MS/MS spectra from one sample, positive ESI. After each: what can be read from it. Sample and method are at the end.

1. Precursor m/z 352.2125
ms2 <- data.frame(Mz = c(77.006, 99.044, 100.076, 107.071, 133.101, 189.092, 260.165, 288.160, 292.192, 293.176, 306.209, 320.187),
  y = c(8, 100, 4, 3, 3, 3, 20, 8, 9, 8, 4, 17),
  ion = c(NA, "C5H7O2+", NA, NA, NA, NA, "C16H22NO2+ (loss of C3H8O3)", "C17H22NO3+ (loss of C2H8O2)", "C17H26NO3+ (loss of C2H4O2)", "C17H25O4+ (loss of C2H5NO)", NA, "C18H26NO4+ (loss of CH4O)"))
Result: Composition C19H30NO5+; not identified further. tR 568 s.

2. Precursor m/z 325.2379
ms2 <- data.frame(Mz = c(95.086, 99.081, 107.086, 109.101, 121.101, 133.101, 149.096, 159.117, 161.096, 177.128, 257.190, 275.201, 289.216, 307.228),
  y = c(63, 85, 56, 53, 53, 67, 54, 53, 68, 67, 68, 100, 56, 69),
  ion = c("C7H11+", "C6H11O+", "C8H11+", "C8H13+", "C9H13+", NA, "C10H13O+", "C12H15+", "C11H13O+", "C12H17O+", "C18H25O+ (loss of CH8O3)", "C18H27O2+ (loss of CH6O2)", "C19H29O2+ (loss of 2 H2O)", "C19H31O3+ (loss of H2O)"))
Result: C19H33O4+; most likely C19H32O4 as [M+H]+. No structure assigned. tR 591 s.

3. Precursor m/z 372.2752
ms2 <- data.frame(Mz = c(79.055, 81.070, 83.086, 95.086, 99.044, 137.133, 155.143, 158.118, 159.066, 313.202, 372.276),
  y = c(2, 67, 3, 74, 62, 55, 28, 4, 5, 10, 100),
  ion = c(NA, "C6H9+", NA, "C7H11+", "C5H7O2+", "C10H17+", "C10H19O+", "C8H16NO2+", "C7H11O4+", "C17H29O5+ (loss of C3H9N)", "C20H38NO5+ (precursor)"))
Result: Composition C20H38NO5+; not identified further. tR 569 s.

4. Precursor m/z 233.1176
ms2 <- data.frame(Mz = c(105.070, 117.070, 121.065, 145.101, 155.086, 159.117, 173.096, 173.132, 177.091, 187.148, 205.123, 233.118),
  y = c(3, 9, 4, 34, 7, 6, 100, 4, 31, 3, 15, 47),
  ion = c(NA, "C9H9+", "C8H9O+", "C11H13+ (loss of C3H4O3)", "C12H11+ (loss of C2H6O3)", "C12H15+ (loss of C2H2O3)", "C12H13O+ (loss of C2H4O2)", NA, "C11H13O2+ (loss of C3H4O)", NA, "C13H17O2+ (loss of CO)", "C14H17O3+ (precursor)"))
Result: Composition C14H17O3+; not identified further. tR 582 s.

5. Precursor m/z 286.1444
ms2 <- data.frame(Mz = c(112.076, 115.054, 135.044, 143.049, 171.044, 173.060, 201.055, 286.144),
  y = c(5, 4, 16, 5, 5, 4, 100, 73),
  ion = c("C6H10NO+", "C9H7+", "C8H7O2+", "C10H7O+", "C11H7O2+", "C11H9O2+", "C12H9O3+ (loss of C5H11N)", "C17H20NO3+ (precursor)"))
Result: Putatively Piperine (C17H19NO3, [M+H]+): O=C(C=CC=Cc1ccc2c(c1)OCO2)N1CCCCC1 Isomers are not excluded. tR 566 s.

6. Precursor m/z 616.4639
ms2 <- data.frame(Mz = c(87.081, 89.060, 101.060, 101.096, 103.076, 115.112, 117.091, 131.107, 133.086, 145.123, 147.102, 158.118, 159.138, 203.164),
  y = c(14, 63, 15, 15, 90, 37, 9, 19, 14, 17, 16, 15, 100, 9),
  ion = c("C5H11O+", "C4H9O2+", "C5H9O2+", "C6H13O+", "C5H11O2+", "C7H15O+", "C6H13O2+", "C7H15O2+", NA, "C8H17O2+", "C7H15O3+", "C8H16NO2+", "C9H19O2+", "C11H23O3+"))
Result: C30H66NO11+; most likely C30H62O11 as [M+NH4]+. No structure assigned. tR 583 s.

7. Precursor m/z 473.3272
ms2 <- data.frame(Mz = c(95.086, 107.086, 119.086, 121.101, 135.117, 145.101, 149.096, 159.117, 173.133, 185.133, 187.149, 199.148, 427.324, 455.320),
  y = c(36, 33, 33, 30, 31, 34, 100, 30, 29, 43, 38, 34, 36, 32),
  ion = c("C7H11+", "C8H11+", "C9H11+", "C9H13+", "C10H15+", "C11H13+", "C10H13O+", "C12H15+", "C13H17+", "C14H17+", "C14H19+", NA, NA, NA))
Result: Level 3: related to the [M+H]+ ion of Platanic acid, CC(=O)C1CCC2(C(=O)O)CCC3(C)C(CCC4C5(C)CCC(O)C(C)(C)C5CCC43C)C12, with +O -H2 (+13.9793 Da). (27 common, 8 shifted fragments) Ion C29H45O5+, neutral C29H44O5. Most simply CH2 oxidized to a carbonyl, position undetermined. The scaffold is a hypothesis. tR 573 s.

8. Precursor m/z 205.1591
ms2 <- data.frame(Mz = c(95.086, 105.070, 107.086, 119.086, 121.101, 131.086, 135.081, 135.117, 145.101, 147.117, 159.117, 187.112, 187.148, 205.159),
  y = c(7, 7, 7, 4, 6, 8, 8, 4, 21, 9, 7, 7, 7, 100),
  ion = c("C7H11+", "C8H9+", "C8H11+ (loss of C6H10O)", "C9H11+ (loss of C5H10O)", "C9H13+ (loss of C5H8O)", "C10H11+ (loss of C4H10O)", "C9H11O+ (loss of C5H10)", "C10H15+ (loss of C4H6O)", "C11H13+ (loss of C3H8O)", "C11H15+ (loss of C3H6O)", "C12H15+ (loss of C2H6O)", NA, "C14H19+ (loss of H2O)", "C14H21O+ (precursor)"))
Result: Composition C14H21O+; not identified further. tR 589 s.

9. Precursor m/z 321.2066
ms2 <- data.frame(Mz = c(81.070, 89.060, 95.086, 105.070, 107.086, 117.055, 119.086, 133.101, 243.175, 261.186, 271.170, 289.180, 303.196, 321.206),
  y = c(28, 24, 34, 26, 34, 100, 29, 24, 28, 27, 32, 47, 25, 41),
  ion = c("C6H9+", NA, "C7H11+", "C8H9+", "C8H11+", "C5H9O3+", "C9H11+", NA, "C17H23O+ (loss of C2H6O3)", "C17H25O2+ (loss of C2H4O2)", "C18H23O2+ (loss of CH6O2)", "C18H25O3+ (loss of CH4O)", "C19H27O3+ (loss of H2O)", "C19H29O4+ (precursor)"))
Result: Composition C19H29O4+; not identified further. tR 595 s.

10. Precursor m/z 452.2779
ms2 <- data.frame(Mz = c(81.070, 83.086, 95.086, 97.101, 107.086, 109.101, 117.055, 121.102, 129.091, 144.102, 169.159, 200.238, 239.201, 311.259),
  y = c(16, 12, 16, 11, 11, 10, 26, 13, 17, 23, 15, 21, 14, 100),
  ion = c("C6H9+", "C6H11+", "C7H11+", "C7H13+", "C8H11+", "C8H13+", "C5H9O3+", "C9H13+", "C7H13O2+", "C7H14NO2+", "C11H21O+", "C13H30N+", "C15H27O2+", "C19H35O3+"))
Result: Fragments are those of a lysophosphatidylethanolamine. Mass fits LPE 16:1, C21H42NO7P, as [M+H]+. The chain is known only by its carbons and double bonds. tR 591 s.

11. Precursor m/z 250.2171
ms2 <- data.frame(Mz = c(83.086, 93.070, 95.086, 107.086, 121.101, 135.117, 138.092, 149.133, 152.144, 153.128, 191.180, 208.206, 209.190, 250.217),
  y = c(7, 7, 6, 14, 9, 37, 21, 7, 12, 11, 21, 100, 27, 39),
  ion = c("C6H11+", "C7H9+", "C7H11+", "C8H11+", "C9H13+", "C10H15+", "C8H12NO+", "C11H17+", "C10H18N+ (loss of C6H10O)", "C10H17O+ (loss of C6H11N)", "C14H23+ (loss of C2H5NO)", "C14H26N+ (loss of C2H2O)", "C14H25O+ (loss of C2H3N)", "C16H28NO+ (precursor)"))
Result: Composition C16H28NO+; not identified further. tR 565 s.

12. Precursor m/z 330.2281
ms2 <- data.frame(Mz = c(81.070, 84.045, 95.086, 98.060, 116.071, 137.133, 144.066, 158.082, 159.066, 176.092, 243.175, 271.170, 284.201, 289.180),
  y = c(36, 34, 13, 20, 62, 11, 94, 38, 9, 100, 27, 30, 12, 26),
  ion = c("C6H9+", "C4H6NO+", "C7H11+", "C5H8NO+", "C5H10NO2+", "C10H17+", "C6H10NO3+", "C7H12NO3+", "C7H11O4+", "C7H14NO4+", NA, NA, NA, NA))
Result: C17H32NO5+; most likely C17H31NO5 as [M+H]+. No structure assigned. Likely class: Carboxylic acids and derivatives. tR 593 s.
Structure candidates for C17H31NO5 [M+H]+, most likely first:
CCCCCCCCCC(=O)NC(CCC(=O)OC)C(=O)OC (in silico) (14%)
none of these (86%)

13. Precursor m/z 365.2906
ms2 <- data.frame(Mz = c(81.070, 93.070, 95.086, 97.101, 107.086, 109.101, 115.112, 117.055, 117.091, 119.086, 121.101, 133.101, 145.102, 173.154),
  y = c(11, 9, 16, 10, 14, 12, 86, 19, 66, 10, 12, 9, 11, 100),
  ion = c("C6H9+", "C7H9+", "C7H11+", "C7H13+", "C8H11+", "C8H13+", "C7H15O+", "C5H9O3+", "C6H13O2+", "C9H11+", "C9H13+", NA, "C11H13+", "C10H21O2+"))
Result: C19H41O6+; most likely C19H40O6 as [M+H]+. No structure assigned. tR 580 s.

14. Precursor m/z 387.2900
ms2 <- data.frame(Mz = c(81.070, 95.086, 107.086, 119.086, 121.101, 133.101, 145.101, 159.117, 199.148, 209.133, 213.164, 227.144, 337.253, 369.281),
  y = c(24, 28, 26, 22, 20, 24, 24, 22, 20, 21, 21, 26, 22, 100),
  ion = c("C6H9+", "C7H11+", "C8H11+", "C9H11+", "C9H13+", NA, "C11H13+", "C12H15+", "C15H19+", "C16H17+", "C16H21+", "C16H19O+", "C24H33O+ (loss of CH6O2)", "C25H37O2+ (loss of H2O)"))
Result: Composition C25H39O3+; not identified further. Likely class: Steroids and steroid derivatives. tR 594 s.

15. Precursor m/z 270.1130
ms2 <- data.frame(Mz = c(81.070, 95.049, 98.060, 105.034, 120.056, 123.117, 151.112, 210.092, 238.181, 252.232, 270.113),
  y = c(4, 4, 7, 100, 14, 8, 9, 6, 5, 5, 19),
  ion = c("C6H9+", "C6H7O+", "C5H8NO+", "C7H5O+", NA, NA, NA, "C14H12NO+ (loss of C2H4O2)", NA, NA, "C16H16NO3+ (precursor)"))
Result: Composition C16H16NO3+; not identified further. tR 561 s.

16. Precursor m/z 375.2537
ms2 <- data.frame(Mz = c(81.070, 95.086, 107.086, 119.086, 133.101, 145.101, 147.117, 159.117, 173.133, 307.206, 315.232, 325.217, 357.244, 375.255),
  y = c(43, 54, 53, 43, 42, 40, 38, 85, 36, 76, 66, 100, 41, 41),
  ion = c("C6H9+", "C7H11+", "C8H11+", "C9H11+", NA, "C11H13+", "C11H15+", "C12H15+", "C13H17+", "C22H27O+ (loss of CH8O3)", "C21H31O2+ (loss of C2H4O2)", "C22H29O2+ (loss of CH6O2)", "C23H33O3+ (loss of H2O)", "C23H35O4+ (precursor)"))
Result: Composition C23H35O4+; not identified further. tR 593 s.

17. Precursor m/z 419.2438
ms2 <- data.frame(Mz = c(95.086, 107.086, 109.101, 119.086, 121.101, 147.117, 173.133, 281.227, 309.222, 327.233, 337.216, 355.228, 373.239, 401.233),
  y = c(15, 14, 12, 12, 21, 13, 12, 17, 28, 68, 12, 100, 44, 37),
  ion = c("C7H11+", "C8H11+", "C8H13+", "C9H11+", "C9H13+", "C11H15+", "C13H17+", "C21H29+", "C22H29O+", "C22H31O2+ (loss of C2H4O4)", "C23H29O2+ (loss of CH6O4)", "C23H31O3+ (loss of CH2O2 + H2O)", "C23H33O4+ (loss of CH2O2)", "C24H33O5+ (loss of H2O)"))
Result: Composition C24H35O6+; not identified further. tR 570 s.

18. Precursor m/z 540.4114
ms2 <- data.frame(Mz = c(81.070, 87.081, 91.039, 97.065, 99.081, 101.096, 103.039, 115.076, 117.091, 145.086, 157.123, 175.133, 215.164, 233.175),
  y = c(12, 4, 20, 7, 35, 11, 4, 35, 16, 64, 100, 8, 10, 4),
  ion = c("C6H9+", NA, "C3H7O3+", "C6H9O+", "C6H11O+", "C6H13O+", "C4H7O3+", "C6H11O2+", "C6H13O2+", "C7H13O3+", "C9H17O2+", "C9H19O3+", "C12H23O3+", NA))
Result: C27H58NO9+; most likely C27H54O9 as [M+NH4]+. No structure assigned. tR 600 s.
Structure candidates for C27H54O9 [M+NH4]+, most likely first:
C=CCOCC(C)OCC(C)OCC(C)OCC(C)OCC(C)OCC(C)OCC(C)OCC(C)O (in silico) (10%)
CCC(C)(C)C(=O)OCCCOCCCOCCCOCCCOCCCOCCCOCCCO (8%)
none of these (82%)

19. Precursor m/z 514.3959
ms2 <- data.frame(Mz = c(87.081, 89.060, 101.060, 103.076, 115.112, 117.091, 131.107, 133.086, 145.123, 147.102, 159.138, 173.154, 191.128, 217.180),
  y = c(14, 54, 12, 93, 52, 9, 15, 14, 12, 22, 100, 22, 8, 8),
  ion = c("C5H11O+", "C4H9O2+", "C5H9O2+", "C5H11O2+", "C7H15O+", "C6H13O2+", "C7H15O2+", NA, "C8H17O2+", "C7H15O3+", "C9H19O2+", "C10H21O2+", "C9H19O4+", "C12H25O3+"))
Result: C25H56NO9+; most likely C25H52O9 as [M+NH4]+. No structure assigned. tR 566 s.

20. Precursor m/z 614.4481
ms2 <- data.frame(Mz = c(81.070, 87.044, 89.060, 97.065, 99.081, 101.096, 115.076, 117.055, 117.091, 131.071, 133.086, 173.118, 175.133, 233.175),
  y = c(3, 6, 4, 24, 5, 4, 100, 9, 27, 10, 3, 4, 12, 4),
  ion = c(NA, "C4H7O2+", "C4H9O2+", "C6H9O+", "C6H11O+", NA, "C6H11O2+", "C5H9O3+", "C6H13O2+", "C6H11O3+", NA, "C9H17O3+", "C9H19O3+", NA))
Result: C30H64NO11+; most likely C30H60O11 as [M+NH4]+. No structure assigned. tR 564 s.
Structure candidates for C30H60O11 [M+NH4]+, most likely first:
CC(O)COC(C)COC(C)COC(C)COC(C)COC(C)COC(C)COC(C)COC(C)COCC1CO1 (in silico) (14%)
CC(CO)OCC(C)OCC(C)OCC(C)OCC(C)OCC(C)OCC(C)OCC(C)OCC(C)OCC1CO1 (in silico) (3%)
none of these (83%)

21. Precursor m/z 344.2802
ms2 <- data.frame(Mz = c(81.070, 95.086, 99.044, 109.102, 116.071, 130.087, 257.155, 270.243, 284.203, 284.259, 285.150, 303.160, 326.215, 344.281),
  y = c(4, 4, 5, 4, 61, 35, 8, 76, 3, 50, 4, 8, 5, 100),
  ion = c("C6H9+", "C7H11+", "C5H7O2+", "C8H13+", "C5H10NO2+", "C6H12NO2+", NA, "C16H32NO2+ (loss of C3H6O2)", NA, "C17H34NO2+ (loss of C2H4O2)", NA, NA, NA, "C19H38NO4+ (precursor)"))
Result: Composition C19H38NO4+; not identified further. tR 595 s.

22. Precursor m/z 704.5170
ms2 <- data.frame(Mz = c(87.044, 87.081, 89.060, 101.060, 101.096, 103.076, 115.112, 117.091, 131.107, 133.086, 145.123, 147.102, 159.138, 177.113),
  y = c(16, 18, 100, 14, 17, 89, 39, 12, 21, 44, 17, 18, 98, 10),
  ion = c("C4H7O2+", "C5H11O+", "C4H9O2+", "C5H9O2+", "C6H13O+", "C5H11O2+", "C7H15O+", "C6H13O2+", "C7H15O2+", NA, "C8H17O2+", "C7H15O3+", "C9H19O2+", "C8H17O4+"))
Result: C34H74NO13+; most likely C34H70O13 as [M+NH4]+. No structure assigned. tR 578 s.

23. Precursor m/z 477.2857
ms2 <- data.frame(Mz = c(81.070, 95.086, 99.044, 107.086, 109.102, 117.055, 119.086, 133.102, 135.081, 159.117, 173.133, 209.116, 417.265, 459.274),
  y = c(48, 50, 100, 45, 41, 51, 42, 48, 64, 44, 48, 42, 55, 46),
  ion = c("C6H9+", "C7H11+", "C5H7O2+", "C8H11+", "C8H13+", "C5H9O3+", "C9H11+", NA, "C9H11O+", "C12H15+", "C13H17+", NA, "C25H37O5+ (loss of C2H4O2)", "C27H39O6+ (loss of H2O)"))
Result: Composition C27H41O7+; not identified further. tR 571 s.

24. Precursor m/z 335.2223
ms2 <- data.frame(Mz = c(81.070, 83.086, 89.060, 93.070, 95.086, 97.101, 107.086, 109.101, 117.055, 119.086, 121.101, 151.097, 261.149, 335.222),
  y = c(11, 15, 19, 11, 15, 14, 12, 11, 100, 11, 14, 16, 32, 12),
  ion = c("C6H9+", "C6H11+", NA, "C7H9+", "C7H11+", "C7H13+", "C8H11+", "C8H13+", "C5H9O3+", "C9H11+", "C9H13+", "C6H15O4+", "C16H21O3+ (loss of C4H10O)", "C20H31O4+ (precursor)"))
Result: Composition C20H31O4+; not identified further. tR 588 s.

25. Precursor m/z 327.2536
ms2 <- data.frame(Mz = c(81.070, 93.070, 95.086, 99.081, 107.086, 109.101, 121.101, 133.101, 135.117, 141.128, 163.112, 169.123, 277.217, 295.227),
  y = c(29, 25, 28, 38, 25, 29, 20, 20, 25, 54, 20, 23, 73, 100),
  ion = c("C6H9+", "C7H9+", "C7H11+", "C6H11O+", "C8H11+", "C8H13+", "C9H13+", NA, "C10H15+", "C9H17O+", "C11H15O+", "C10H17O2+", "C18H29O2+ (loss of CH6O2)", "C18H31O3+ (loss of CH4O)"))
Result: C19H35O4+; most likely C19H34O4 as [M+H]+. No structure assigned. tR 586 s.
Structure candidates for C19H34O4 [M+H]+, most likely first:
CCCCCC(=O)CCCC(=O)CCCCCCCC(=O)OC (in silico) (12%)
none of these (88%)

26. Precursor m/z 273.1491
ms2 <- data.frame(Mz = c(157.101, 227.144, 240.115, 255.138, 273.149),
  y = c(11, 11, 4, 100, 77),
  ion = c("C12H13+", "C16H19O+ (loss of CH2O2)", NA, "C17H19O2+ (loss of H2O)", "C17H21O3+ (precursor)"))
Result: Composition C17H21O3+; not identified further. tR 566 s.

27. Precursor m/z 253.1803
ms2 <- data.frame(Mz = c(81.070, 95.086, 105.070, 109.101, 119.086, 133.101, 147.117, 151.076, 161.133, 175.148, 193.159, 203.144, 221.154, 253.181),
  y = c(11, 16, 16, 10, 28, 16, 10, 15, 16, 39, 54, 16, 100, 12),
  ion = c("C6H9+", "C7H11+", "C8H9+", "C8H13+", "C9H11+", NA, "C11H15+", "C9H11O2+", "C12H17+ (loss of C3H8O3)", "C13H19+ (loss of C2H6O3)", "C13H21O+ (loss of C2H4O2)", "C14H19O+ (loss of CH6O2)", "C14H21O2+ (loss of CH4O)", "C15H25O3+ (precursor)"))
Result: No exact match. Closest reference: 3,4-Dimethyl-5-pentyl-2-furanpropanoic acid, CCCCCc1oc(CCC(=O)O)c(C)c1C ([M+H]+ 239.1642), shifted by +14.0157 (+CH2). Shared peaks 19, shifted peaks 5. Ion C15H25O3+, neutral C15H24O3. Most simply one more CH2 (methylated form or homolog), position undetermined. The link is tentative. tR 592 s.

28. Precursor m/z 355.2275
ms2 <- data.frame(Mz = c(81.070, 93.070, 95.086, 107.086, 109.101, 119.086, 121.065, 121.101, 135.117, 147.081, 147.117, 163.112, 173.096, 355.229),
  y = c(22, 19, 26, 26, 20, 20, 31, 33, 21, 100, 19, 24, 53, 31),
  ion = c("C6H9+", "C7H9+", "C7H11+", "C8H11+", "C8H13+", "C9H11+", "C8H9O+", "C9H13+", "C10H15+", "C10H11O+", "C11H15+", "C11H15O+", "C12H13O+", "C23H31O3+ (precursor)"))
Result: Composition C23H31O3+; not identified further. tR 585 s.

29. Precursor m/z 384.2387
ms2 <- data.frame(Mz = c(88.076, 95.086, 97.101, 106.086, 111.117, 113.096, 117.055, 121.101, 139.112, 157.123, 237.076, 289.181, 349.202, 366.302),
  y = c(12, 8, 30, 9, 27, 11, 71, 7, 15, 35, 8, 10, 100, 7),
  ion = c(NA, "C7H11+", "C7H13+", NA, "C8H15+", "C7H13O+", "C5H9O3+", "C9H13+", "C9H15O+", "C9H17O2+", NA, "C18H25O3+ (loss of C2H9NO3)", "C20H29O5+ (loss of H2O + NH3)", NA))
Result: C20H34NO6+; most likely C20H30O6 as [M+NH4]+. No structure assigned. tR 584 s.

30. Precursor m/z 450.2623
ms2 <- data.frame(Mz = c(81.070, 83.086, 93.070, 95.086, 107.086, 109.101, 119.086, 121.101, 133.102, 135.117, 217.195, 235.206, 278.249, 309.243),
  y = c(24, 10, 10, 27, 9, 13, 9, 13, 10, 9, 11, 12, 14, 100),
  ion = c("C6H9+", "C6H11+", "C7H9+", "C7H11+", "C8H11+", "C8H13+", "C9H11+", "C9H13+", NA, "C10H15+", "C16H25+", "C16H27O+", "C18H32NO+", "C19H33O3+"))
Result: Level 3: LPE 16:2 | C21H40NO7P | [M+H]+. tR 574 s.

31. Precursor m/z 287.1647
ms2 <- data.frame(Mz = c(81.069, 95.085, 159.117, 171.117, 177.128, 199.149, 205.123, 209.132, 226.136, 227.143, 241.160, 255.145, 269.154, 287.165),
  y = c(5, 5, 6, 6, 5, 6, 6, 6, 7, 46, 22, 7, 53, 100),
  ion = c("C6H9+", NA, "C12H15+", "C13H15+", "C12H17O+", "C15H19+ (loss of C3H4O3)", "C13H17O2+ (loss of C5H6O)", "C16H17+ (loss of C2H6O3)", "C16H18O+•", "C16H19O+ (loss of C2H4O2)", "C17H21O+ (loss of CH2O2)", NA, "C18H21O2+ (loss of H2O)", "C18H23O3+ (precursor)"))
Result: Composition C18H23O3+; not identified further. tR 568 s.

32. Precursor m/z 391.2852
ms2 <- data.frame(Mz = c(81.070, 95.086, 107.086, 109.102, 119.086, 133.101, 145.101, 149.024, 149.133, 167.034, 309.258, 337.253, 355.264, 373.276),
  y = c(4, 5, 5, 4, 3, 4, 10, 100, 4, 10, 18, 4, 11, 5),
  ion = c("C6H9+", "C7H11+", "C8H11+", NA, NA, NA, "C11H13+", "C8H5O3+", "C11H17+", "C8H7O4+", "C23H33+ (loss of CH6O4)", "C24H33O+ (loss of 3 H2O)", "C24H35O2+ (loss of 2 H2O)", NA))
Result: Composition C24H39O4+; not identified further. Likely class: Steroids and steroid derivatives. tR 573 s.

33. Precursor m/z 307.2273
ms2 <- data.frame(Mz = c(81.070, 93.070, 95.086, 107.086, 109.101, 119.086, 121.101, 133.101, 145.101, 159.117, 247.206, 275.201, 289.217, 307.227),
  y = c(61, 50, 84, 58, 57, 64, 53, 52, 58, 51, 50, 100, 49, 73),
  ion = c("C6H9+", "C7H9+", "C7H11+", "C8H11+", "C8H13+", "C9H11+", "C9H13+", NA, "C11H13+", "C12H15+", "C17H27O+ (loss of C2H4O2)", "C18H27O2+ (loss of CH4O)", "C19H29O2+ (loss of H2O)", "C19H31O3+ (precursor)"))
Result: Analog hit: 8-[3-oxo-2-[(E)-pent-2-enyl]cyclopenten-1-yl]octanoic acid | CCC=CCC1=C(CCCCCCCC(=O)O)CCC1=O | [M+H]+ | delta +14.0157 | +CH2. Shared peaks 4, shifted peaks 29. Likely C19H30O3, observed as [M+H]+. The scaffold is a hypothesis. tR 591 s.

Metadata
Source given for the study: environmental samples
Acquired on: Q Exactive
Preparation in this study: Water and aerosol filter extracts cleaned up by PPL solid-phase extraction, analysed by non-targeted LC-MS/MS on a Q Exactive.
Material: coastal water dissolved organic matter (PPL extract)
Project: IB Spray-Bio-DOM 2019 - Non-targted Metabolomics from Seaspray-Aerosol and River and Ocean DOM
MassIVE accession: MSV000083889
